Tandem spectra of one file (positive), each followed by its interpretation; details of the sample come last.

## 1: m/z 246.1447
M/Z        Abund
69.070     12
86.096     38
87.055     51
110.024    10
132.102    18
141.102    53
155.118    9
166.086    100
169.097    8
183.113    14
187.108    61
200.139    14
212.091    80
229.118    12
Ion C10H20N3O4+, likely [M+H]+ of C10H19N3O4; structure open. Likely class: Carboxylic acids and derivatives. Eluted at 134 s.
Annotated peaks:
m/z 69.070 C5H9+
m/z 86.096 C5H12N+
m/z 87.055 C3H7N2O+
m/z 110.024 C5H4NO2+
m/z 132.102 C6H14NO2+
m/z 141.102 C7H13N2O+
m/z 155.118 C8H15N2O+ (loss of C2H5NO3)
m/z 166.086 C9H12NO2+ (loss of CH8N2O2)
m/z 169.097 C8H13N2O2+ (loss of C2H7NO2)
m/z 183.113 C9H15N2O2+ (loss of CH5NO2)
m/z 187.108 C8H15N2O3+ (loss of C2H5NO)
m/z 200.139 C9H18N3O2+ (loss of CH2O2)
m/z 229.118 C10H17N2O4+ (loss of NH3)
Chance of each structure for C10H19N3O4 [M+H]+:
Asparaginyl-Isoleucine, CCC(C)C(NC(=O)C(N)CC(N)=O)C(=O)O: 0.18
Asn-Leu, CC(C)CC(NC(=O)C(N)CC(N)=O)C(=O)O: 0.04
not listed: 0.78

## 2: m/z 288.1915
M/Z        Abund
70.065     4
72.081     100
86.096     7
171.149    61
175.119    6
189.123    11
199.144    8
Ion C13H26N3O4+, likely [M+H]+ of C13H25N3O4; structure open. Eluted at 135 s.
Annotated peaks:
m/z 70.065 C4H8N+
m/z 72.081 C4H10N+
m/z 86.096 C5H12N+
m/z 171.149 C9H19N2O+
m/z 189.123 C8H17N2O3+ (loss of C5H9NO)
m/z 199.144 C10H19N2O2+ (loss of C3H7NO2)
Chance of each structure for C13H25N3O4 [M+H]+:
Val-Val-Ala, CC(NC(=O)C(NC(=O)C(N)C(C)C)C(C)C)C(=O)O: 0.27
Val-Ala-Val, CC(NC(=O)C(N)C(C)C)C(=O)NC(C(=O)O)C(C)C: 0.07
not listed: 0.66

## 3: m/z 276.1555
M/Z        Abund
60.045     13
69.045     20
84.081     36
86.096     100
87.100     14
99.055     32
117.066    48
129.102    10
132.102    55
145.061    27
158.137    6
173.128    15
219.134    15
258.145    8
Ion C11H22N3O5+, likely [M+H]+ of C11H21N3O5; structure open. Likely class: Carboxylic acids and derivatives. Eluted at 138 s.
Annotated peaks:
m/z 60.045 C2H6NO+
m/z 69.045 C3H5N2+
m/z 84.081 C5H10N+
m/z 86.096 C5H12N+
m/z 99.055 C4H7N2O+
m/z 117.066 C4H9N2O2+
m/z 129.102 C6H13N2O+
m/z 132.102 C6H14NO2+
m/z 145.061 C5H9N2O3+
m/z 173.128 C8H17N2O2+
m/z 219.134 C9H19N2O4+ (loss of C2H3NO)
m/z 258.145 C11H20N3O4+ (loss of H2O)
Chance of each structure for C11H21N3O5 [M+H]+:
Gly-Ser-Leu, CC(C)CC(NC(=O)C(CO)NC(=O)CN)C(=O)O: 0.41
Gly-Ser-Ile, CCC(C)C(NC(=O)C(CO)NC(=O)CN)C(=O)O: 0.06
not listed: 0.53

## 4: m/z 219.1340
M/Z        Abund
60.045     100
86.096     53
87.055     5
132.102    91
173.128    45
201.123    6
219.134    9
Level 2: Serylleucine | C9H18N2O4 | [M+H]+ | CC(C)CC(NC(=O)C(N)CO)C(=O)O No standard was run, so an isomer is possible. May be an in-source fragment of scan 3. Eluted at 138 s.
Annotated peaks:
m/z 60.045 C2H6NO+
m/z 86.096 C5H12N+
m/z 87.055 C3H7N2O+
m/z 132.102 C6H14NO2+ (loss of C3H5NO2)
m/z 173.128 C8H17N2O2+ (loss of CH2O2)
m/z 201.123 C9H17N2O3+ (loss of H2O)
m/z 219.134 precursor

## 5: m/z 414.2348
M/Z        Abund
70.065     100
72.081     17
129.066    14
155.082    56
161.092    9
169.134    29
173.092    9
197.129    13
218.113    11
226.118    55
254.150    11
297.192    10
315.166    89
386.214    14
Ion C18H32N5O6+, likely [M+H]+ of C18H31N5O6; structure open. Likely class: Polypeptides. Eluted at 138 s.
Annotated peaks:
m/z 70.065 C4H8N+
m/z 72.081 C4H10N+
m/z 129.066 C5H9N2O2+
m/z 155.082 C7H11N2O2+
m/z 161.092 C6H13N2O3+
m/z 169.134 C9H17N2O+
m/z 173.092 C7H13N2O3+
m/z 197.129 C10H17N2O2+
m/z 218.113 C8H16N3O4+
m/z 226.118 C10H16N3O3+
m/z 254.150 C12H20N3O3+
m/z 297.192 C14H25N4O3+
m/z 315.166 C13H23N4O5+ (loss of C5H9NO)
Chance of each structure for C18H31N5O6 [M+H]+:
CC(NC(=O)C(C)NC(=O)CNC(=O)C1CCCN1C(=O)C(N)C(C)C)C(=O)O (in silico): 0.19
not listed: 0.81

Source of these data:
Species named by the depositors: Mammalia
Instrument: Q Exactive
Extract: 50% methanol
Method: LC-MS/MS, Q Exactive, DDA
Material: in vitro digested food
Project: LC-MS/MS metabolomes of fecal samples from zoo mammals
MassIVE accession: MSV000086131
